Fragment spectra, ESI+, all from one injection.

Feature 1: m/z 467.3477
81.0705 2 C6H9+
121.1017 2
139.1231 5 C8H15N2+
431.3275 12 C26H43N2O3+ (2 H2O lost)
449.3379 45 C26H45N2O4+ (H2O lost)
467.3485 100 C26H47N2O5+ (precursor)
Call: Tentative composition C26H47N2O5+. Observed at 280 s.

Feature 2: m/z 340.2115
97.1019 11 C7H13+
116.1075 31 C6H14NO+
125.0964 13 C8H13O+
133.1012 12
152.1073 11 C9H14NO+ (C9H16O4 lost)
153.0911 12 C9H13O2+ (C9H17NO3 lost)
161.0962 10 C11H13O+ (C7H17NO4 lost)
166.1232 18 C10H16NO+ (C8H14O4 lost)
170.1179 35 C9H16NO2+ (C9H14O3 lost)
178.1230 21 C11H16NO+ (C7H14O4 lost)
179.1070 11 C11H15O2+ (C7H15NO3 lost)
196.1336 16 C11H18NO2+ (C7H12O3 lost)
206.1173 22 C12H16NO2+ (C6H14O3 lost)
207.1017 11 C12H15O3+ (C6H15NO2 lost)
224.1282 42 C12H18NO3+ (C6H12O2 lost)
234.1481 9
252.1600 16 C14H22NO3+ (C4H8O2 lost)
276.1958 27 C17H26NO2+ (CH2O2 + H2O lost)
294.2065 87 C17H28NO3+ (CH2O2 lost)
304.1923 27 C18H26NO3+ (2 H2O lost)
322.2011 100 C18H28NO4+ (H2O lost)
340.2115 67 C18H30NO5+ (precursor)
Call: The ion is C18H30NO5+. Observed at 283 s.

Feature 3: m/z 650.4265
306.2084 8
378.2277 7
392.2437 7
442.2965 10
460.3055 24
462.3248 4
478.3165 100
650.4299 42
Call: Not annotated. Observed at 283 s.

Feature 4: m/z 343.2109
81.0706 44 C6H9+
93.0704 30 C7H9+
95.0862 45 C7H11+
97.0653 68 C6H9O+
97.1017 31 C7H13+
107.0860 39 C8H11+
109.1016 68 C8H13+
119.0859 34 C9H11+
123.0806 45 C8H11O+
125.0964 66 C8H13O+
133.1013 88
137.0961 39 C9H13O+
151.0755 52 C9H11O2+ (C9H20O4 lost)
151.1117 62 C10H15O+ (C8H16O5 lost)
153.0913 32 C9H13O2+ (C9H18O4 lost)
261.1850 75 C17H25O2+ (CH6O4 lost)
269.1906 33
271.1693 37 C18H23O2+ (H8O4 lost)
279.1955 59 C17H27O3+ (CH2O2 + H2O lost)
289.1800 100 C18H25O3+ (3 H2O lost)
307.1901 67
325.1992 50
Call: Ion C18H31O6+, likely [M+H]+ of C18H30O6; structure open. Observed at 285 s.

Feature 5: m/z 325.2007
79.0550 20 C6H7+
81.0706 31 C6H9+
93.0704 22 C7H9+
95.0861 39 C7H11+
97.0653 82 C6H9O+
99.0810 18 C6H11O+
109.1015 22 C8H13+
119.0856 22 C9H11+
123.0810 53 C8H11O+
125.0963 19 C8H13O+
133.1012 21
137.0964 25 C9H13O+ (C9H16O4 lost)
149.0963 22 C10H13O+ (C8H16O4 lost)
151.0755 65 C9H11O2+ (C9H18O3 lost)
243.1734 27
261.0652 19
261.1849 57 C17H25O2+ (CH2O2 + H2O lost)
271.1695 29 C18H23O2+ (3 H2O lost)
279.1956 23 C17H27O3+ (CH2O2 lost)
289.1799 100 C18H25O3+ (2 H2O lost)
307.1899 40
325.2006 59 C18H29O5+ (precursor)
Call: The ion is C18H29O5+. Observed at 286 s.

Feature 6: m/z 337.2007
81.0706 12 C6H9+
93.0705 15 C7H9+
95.0860 15 C7H11+
109.1017 11 C8H13+
119.0860 12 C9H11+
121.1017 13
137.0963 13 C9H13O+
145.1012 13 C11H13+ (C8H16O5 lost)
153.0912 14 C9H13O2+ (C10H16O3 lost)
157.1017 11 C12H13+ (C7H16O5 lost)
189.0918 11 C12H13O2+ (C7H16O3 lost)
193.0864 12 C11H13O3+ (C8H16O2 lost)
203.1069 19 C13H15O2+ (C6H14O3 lost)
255.1736 12
273.1849 46 C18H25O2+ (CH2O2 + H2O lost)
283.1690 20 C19H23O2+ (3 H2O lost)
291.1954 54 C18H27O3+ (CH2O2 lost)
301.1801 52 C19H25O3+ (2 H2O lost)
301.2161 13
319.1906 100 C19H27O4+ (H2O lost)
319.2318 11
337.2002 23 C19H29O5+ (precursor)
Call: The ion is C19H29O5+. Observed at 286 s.

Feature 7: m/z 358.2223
97.1019 16 C7H13+
107.0860 11 C8H11+
125.0965 24 C8H13O+
128.1072 48 C7H14NO+
142.1227 37 C8H16NO+
152.1071 15 C9H14NO+
153.0915 15 C9H13O2+
170.1177 35 C9H16NO2+ (C9H16O4 lost)
188.1282 61 C9H18NO3+ (C9H14O3 lost)
189.1122 11 C9H17O4+ (C9H15NO2 lost)
196.1334 28 C11H18NO2+ (C7H14O4 lost)
214.1442 8 C11H20NO3+ (C7H12O3 lost)
224.1281 30 C12H18NO3+ (C6H14O3 lost)
238.1436 7 C13H20NO3+ (C5H12O3 lost)
260.1494 9 C12H22NO5+ (C6H10O lost)
276.1961 22 C17H26NO2+ (CH6O4 lost)
280.1912 7 C16H26NO3+ (C2H6O3 lost)
294.2066 73 C17H28NO3+ (CH2O2 + H2O lost)
304.1922 9 C18H26NO3+ (3 H2O lost)
322.2014 63 C18H28NO4+ (2 H2O lost)
340.2117 100 C18H30NO5+ (H2O lost)
358.2205 11 C18H32NO6+ (precursor)
Call: The ion is C18H32NO6+. Observed at 287 s.

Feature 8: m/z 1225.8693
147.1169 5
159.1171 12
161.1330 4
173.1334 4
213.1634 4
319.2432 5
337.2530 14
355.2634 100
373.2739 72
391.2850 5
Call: Unassigned. Observed at 289 s.

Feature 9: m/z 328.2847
83.0862 5 C6H11+
95.0861 9 C7H11+
97.1018 5 C7H13+
109.1015 11 C8H13+
128.1435 19 C8H18N+
140.1072 6 C8H14NO+ (C11H24O2 lost)
142.1592 80 C9H20N+ (C10H18O3 lost)
154.1228 32 C9H16NO+ (C10H22O2 lost)
172.1333 16 C9H18NO2+ (C10H20O lost)
186.1491 100 C10H20NO2+ (C9H18O lost)
282.2068 5
292.1934 7
328.2843 21 C19H38NO3+ (precursor)
Call: Tentative composition C19H38NO3+. Observed at 291 s.

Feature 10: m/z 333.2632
81.0706 53 C6H9+
83.0861 7 C6H11+
85.1017 11 C6H13+
93.0704 13 C7H9+
95.0861 47 C7H11+
107.0860 10 C8H11+
109.1015 23 C8H13+
113.0964 12 C7H13O+
121.1013 13
123.1171 25 C9H15+
131.0857 7 C10H11+
133.1011 13
135.1170 10 C10H15+ (C8H22O5 lost)
137.1325 12 C10H17+ (C8H20O5 lost)
147.1169 8 C11H15+ (C7H22O5 lost)
149.1327 12 C11H17+ (C7H20O5 lost)
159.1170 7 C12H15+ (C6H22O5 lost)
173.1323 9 C13H17+ (C5H20O5 lost)
243.2107 9 C18H27+ (H10O5 lost)
261.2215 17 C18H29O+ (H8O4 lost)
279.2319 100 C18H31O2+ (3 H2O lost)
297.2411 10
Call: Ion C18H37O5+, likely [M+H]+ of C18H36O5; structure open. Likely class: Fatty Acyls. Observed at 292 s.
Chance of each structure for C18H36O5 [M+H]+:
- 0.05 CCCCCC(O)C(O)CC(O)CCCCCCCCC(=O)O (in silico)
- 0.04 9,10,13-trihydroxystearic acid, CCCCCC(O)CCC(O)C(O)CCCCCCCC(=O)O
- 0.03 9,12,13-trihydroxyoctadecanoic acid, CCCCCC(O)C(O)CCC(O)CCCCCCCC(=O)O (in silico)
- 0.88 not listed

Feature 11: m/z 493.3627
81.0707 4 C6H9+
457.3444 5 C28H45N2O3+ (2 H2O lost)
461.3367 12
475.3541 100 C28H47N2O4+ (H2O lost)
493.3657 84 C28H49N2O5+ (precursor)
Call: Tentative composition C28H49N2O5+. Observed at 292 s.

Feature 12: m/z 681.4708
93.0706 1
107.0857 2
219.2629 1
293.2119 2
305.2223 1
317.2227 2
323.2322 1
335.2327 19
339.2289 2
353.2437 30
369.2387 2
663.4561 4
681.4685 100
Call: No annotation. Observed at 295 s.

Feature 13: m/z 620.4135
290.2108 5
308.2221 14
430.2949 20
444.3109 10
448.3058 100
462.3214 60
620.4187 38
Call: Not annotated. Observed at 296 s.

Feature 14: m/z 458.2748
81.0706 10 C6H9+
95.0861 13 C7H11+
99.0810 10 C6H11O+
107.0497 8 C7H7O+
109.1017 10 C8H13+
116.1074 31 C6H14NO+
128.0710 12 C6H10NO2+
135.0443 9 C8H7O2+
154.1228 10 C9H16NO+
170.0812 23 C8H12NO3+
172.1334 14 C9H18NO2+
188.0920 18 C8H14NO4+
226.1439 10 C12H20NO3+
237.1476 12
264.1597 9 C15H22NO3+ (C8H18O5 lost)
286.1648 100 C14H24NO5+ (C9H16O3 lost)
293.2115 12 C18H29O3+ (C5H11NO5 lost)
324.2146 17
342.1911 8 C17H28NO6+ (C6H12O2 lost)
342.2275 22 C18H32NO5+ (C5H8O3 lost)
360.2020 18 C17H30NO7+ (C6H10O lost)
458.2727 12 C23H40NO8+ (precursor)
Call: Tentative composition C23H40NO8+. Observed at 298 s.

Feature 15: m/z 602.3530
97.1017 4 C7H13+
107.0859 6 C8H11+
125.0964 7 C8H13O+
149.0961 8 C10H13O+
163.1110 7
166.1230 4 C10H16NO+
170.1176 17 C9H16NO2+
173.0962 5 C12H13O+
182.1541 7 C11H20NO+
184.1333 18 C10H18NO2+
191.1068 7 C12H15O2+
208.1338 6 C12H18NO2+
209.1179 6 C12H17O3+
226.1438 20 C12H20NO3+
227.1273 11
237.1483 6 C14H21O3+
336.2170 13 C19H30NO4+
354.2268 16
378.2279 21 C21H32NO5+
396.2383 100 C21H34NO6+
414.2487 66 C21H36NO7+ (C9H16O4 lost)
430.2424 5
Call: Tentative composition C30H52NO11+. Observed at 298 s.

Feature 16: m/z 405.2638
81.0705 26 C6H9+
93.0704 28 C7H9+
95.0861 36 C7H11+
105.0704 70 C8H9+
107.0859 38 C8H11+
119.0859 20 C9H11+
131.0853 20 C10H11+
133.1011 30
135.1172 20 C10H15+
145.1014 38 C11H13+
147.1168 29 C11H15+
157.1011 22 C12H13+
159.1170 30 C12H15+
175.1122 21
323.2372 42 C23H31O+ (CH6O4 lost)
333.2206 29
341.2474 92 C23H33O2+ (CH2O2 + H2O lost)
351.2318 72 C24H31O2+ (3 H2O lost)
359.2599 29
369.2427 100 C24H33O3+ (2 H2O lost)
387.2540 97 C24H35O4+ (H2O lost)
405.2678 21 C24H37O5+ (precursor)
Call: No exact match. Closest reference: Dehydrocholic acid, CC(CCC(=O)O)C1CCC2C3C(=O)CC4CC(=O)CCC4(C)C3CC(=O)C12C ([M+H]+ 403.2479), shifted by +2.0157 (+H2). Ion C24H37O5+, neutral C24H36O5. The link is tentative. Observed at 302 s.

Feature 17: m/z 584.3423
79.0549 15 C6H7+
81.0706 20 C6H9+
83.0862 16 C6H11+
93.0705 16 C7H9+
95.0861 22 C7H11+
107.0861 19 C8H11+
109.1017 26 C8H13+
125.0962 16 C8H13O+
133.1015 19
139.1119 21 C9H15O+
149.0963 24 C10H13O+
151.1122 19 C10H15O+
155.1067 16 C9H15O2+
237.1485 18 C14H21O3+
254.1388 39 C13H20NO4+
271.1161 19
272.1495 19 C13H22NO5+
293.2112 45 C18H29O3+
336.2221 22
548.3191 15
566.3333 20 C30H48NO9+ (H2O lost)
584.3417 100 C30H50NO10+ (precursor)
Call: Tentative composition C30H50NO10+. Observed at 304 s.

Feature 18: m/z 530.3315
81.0706 9 C6H9+
93.0704 10 C7H9+
95.0860 13 C7H11+
99.0446 26 C5H7O2+
107.0861 11 C8H11+
109.1017 15 C8H13+
116.1073 13 C6H14NO+
119.0858 10 C9H11+
125.0599 10 C7H9O2+
137.0961 11 C9H13O+
139.1118 51 C9H15O+
154.1227 100 C9H16NO+
170.1179 16 C9H16NO2+
172.1333 17 C9H18NO2+
177.1275 10 C12H17O+
182.1180 28 C10H16NO2+
200.1282 12 C10H18NO3+
237.1483 33 C14H21O3+
293.2111 11 C18H29O3+
324.2159 9
358.2231 38 C18H32NO6+ (C9H16O3 lost)
512.3229 13 C27H46NO8+ (H2O lost)
Call: Ion C27H48NO9+, likely [M+H]+ of C27H47NO9; structure open. Observed at 305 s.

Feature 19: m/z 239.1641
79.0548 16
87.0446 27 C4H7O2+ (C10H16O lost)
95.0496 18 C6H7O+ (C8H16O2 lost)
95.0860 44 C7H11+ (C7H12O3 lost)
97.0651 27 C6H9O+ (C8H14O2 lost)
99.0808 16 C6H11O+ (C8H12O2 lost)
105.0704 22 C8H9+ (C6H14O3 lost)
109.1016 33 C8H13+ (C6H10O3 lost)
113.0601 29 C6H9O2+ (C8H14O lost)
115.0392 20
119.0860 27 C9H11+ (C5H12O3 lost)
123.0808 50 C8H11O+ (C6H12O2 lost)
125.0599 16 C7H9O2+ (C7H14O lost)
137.0963 17 C9H13O+ (C5H10O2 lost)
151.0758 16 C9H11O2+ (C5H12O lost)
161.1325 27 C12H17+ (C2H6O3 lost)
175.1482 20 C13H19+ (CH2O2 + H2O lost)
179.1427 40 C12H19O+ (C2H4O2 lost)
193.1588 65 C13H21O+ (CH2O2 lost)
203.1434 18 C14H19O+ (2 H2O lost)
221.1537 100 C14H21O2+ (H2O lost)
239.1629 54 C14H23O3+ (precursor)
Call: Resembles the [M+H-H2O]+ spectrum of 5-hydroxyculmorin (CC1(C)C(O)CCC2(C)C3C(O)CC2(C)C(O)C31, m/z 237.1849); the precursor differs by +O -CH2. That gives C14H23O3+. The link is tentative. Observed at 310 s.

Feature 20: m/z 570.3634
81.0706 16 C6H9+
95.0498 13 C6H7O+
95.0860 17 C7H11+
99.0810 13 C6H11O+
109.1015 23 C8H13+
125.0963 13 C8H13O+
137.0962 16 C9H13O+
139.1118 38 C9H15O+
149.0963 13 C10H13O+
151.1120 20 C10H15O+
155.1069 26 C9H15O2+
165.1275 13 C11H17O+
173.1177 29 C9H17O3+
193.1225 16 C12H17O2+
211.1329 29 C12H19O3+
237.1486 13 C14H21O3+
275.2010 15 C18H27O2+
293.2111 100 C18H29O3+
311.2218 15 C18H31O4+
364.2495 13 C21H34NO4+
552.3533 18 C30H50NO8+ (H2O lost)
570.3603 30 C30H52NO9+ (precursor)
Call: Formula only (level 4): C30H51NO9, [M+H]+. Observed at 310 s.

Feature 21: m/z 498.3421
81.0340 6 C5H5O+
81.0705 6 C6H9+
83.0861 8 C6H11+
93.0705 5 C7H9+
95.0497 8 C6H7O+
95.0859 7 C7H11+
109.1016 14 C8H13+
125.0965 5 C8H13O+
139.1118 31 C9H15O+
151.1117 8 C10H15O+
155.1066 23 C9H15O2+
163.1117 7 C11H15O+
165.1274 7 C11H17O+
170.1177 16 C9H16NO2+
173.1174 22 C9H17O3+
175.1113 6 C12H15O+
193.1224 22 C12H17O2+
211.1329 51 C12H19O3+
223.1331 10 C13H19O3+
275.2003 16 C18H27O2+
293.2111 100 C18H29O3+
311.2218 24 C18H31O4+ (C9H17NO3 lost)
Call: The ion is C27H48NO7+. Observed at 311 s.

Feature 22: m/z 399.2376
79.0548 6 C6H7+
81.0705 11 C6H9+
93.0704 6 C7H9+
95.0862 11 C7H11+
97.0651 7 C6H9O+
109.1016 8 C8H13+
111.0445 6 C6H7O2+
118.0866 20
125.0966 7 C8H13O+
137.0963 7 C9H13O+
143.0706 10 C7H11O3+
163.1118 7 C11H15O+
191.1068 6 C12H15O2+
221.1534 24 C14H21O2+ (C7H14O5 lost)
239.1641 8 C14H23O3+ (C7H12O4 lost)
261.1125 8
299.2002 7
317.2109 14
335.2222 30 C20H31O4+ (CH2O2 + H2O lost)
345.2061 22 C21H29O4+ (3 H2O lost)
363.2164 100 C21H31O5+ (2 H2O lost)
381.2274 40 C21H33O6+ (H2O lost)
Call: The ion is C21H35O7+. Observed at 312 s.

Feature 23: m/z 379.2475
79.0550 6 C6H7+
81.0705 5 C6H9+
87.0449 4 C4H7O2+
91.0549 6 C7H7+
93.0706 5 C7H9+
95.0862 8 C7H11+
99.0809 16 C6H11O+
109.1018 5 C8H13+
119.0861 4 C9H11+
121.1016 6
131.0859 6 C10H11+
133.1015 7
135.0808 5 C9H11O+
147.0810 5 C10H11O+
171.1175 4 C13H15+
199.1484 6 C15H19+ (C7H16O5 lost)
217.1587 18 C15H21O+ (C7H14O4 lost)
315.2313 12
319.2272 4 C20H31O3+ (C2H4O2 lost)
333.2437 18 C21H33O3+ (CH2O2 lost)
343.2274 10 C22H31O3+ (2 H2O lost)
379.2484 100 C22H35O5+ (precursor)
Call: The ion is C22H35O5+. Observed at 314 s.

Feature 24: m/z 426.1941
99.0809 5 C6H11O+
193.1227 7 C12H17O2+
200.0741 100 C9H14NO2S+
208.0793 37 C11H14NOS+
226.0898 17 C11H16NO2S+
236.0741 18 C12H14NO2S+ (C9H18O4 lost)
254.0846 65 C12H16NO3S+ (C9H16O3 lost)
264.1051 4 C14H18NO2S+ (C7H14O4 lost)
272.0951 6 C12H18NO4S+ (C9H14O2 lost)
291.1957 5 C18H27O3+ (C3H5NO3S lost)
292.1015 7 C15H18NO3S+ (C6H14O3 lost)
310.1118 7 C15H20NO4S+ (C6H12O2 lost)
372.1633 4 C21H26NO3S+ (3 H2O lost)
390.1745 12 C21H28NO4S+ (2 H2O lost)
408.1840 12 C21H30NO5S+ (H2O lost)
426.1937 15 C21H32NO6S+ (precursor)
Call: Tentative composition C21H32NO6S+. Observed at 322 s.

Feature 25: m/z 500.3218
95.0861 15 C7H11+
97.1018 7 C7H13+
109.1016 9 C8H13+
112.1123 11 C7H14N+
116.1073 13 C6H14NO+
125.0964 6 C8H13O+
137.0963 9 C9H13O+
154.1227 10 C9H16NO+
170.1178 17 C9H16NO2+
172.1334 18 C9H18NO2+
184.1332 7 C10H18NO2+
226.1442 8 C12H20NO3+
237.1486 8 C14H21O3+
264.1955 11 C16H26NO2+
282.2063 17 C16H28NO3+
294.2070 10 C17H28NO3+
310.2015 9 C17H28NO4+ (C9H18O4 lost)
324.2171 60 C18H30NO4+ (C8H16O4 lost)
328.2129 14 C17H30NO5+ (C9H16O3 lost)
330.2286 21 C17H32NO5+ (C9H14O3 lost)
342.2275 100 C18H32NO5+ (C8H14O3 lost)
500.3225 11 C26H46NO8+ (precursor)
Call: Best formula C26H45NO8 as [M+H]+; not identified further. Observed at 322 s.

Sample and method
Sample origin: Mus musculus
Mass spectrometer: Q Exactive
Sample metadata: time: day 61; extract: methanol-water (4:1); treatment: iron-supplemented diet (0.6% Fe); material: feces; health: healthy; method: C18 reverse phase, ESI positive, Q Exactive, microflow
Data set: 09182020 Mouse diet study microflow
Accession: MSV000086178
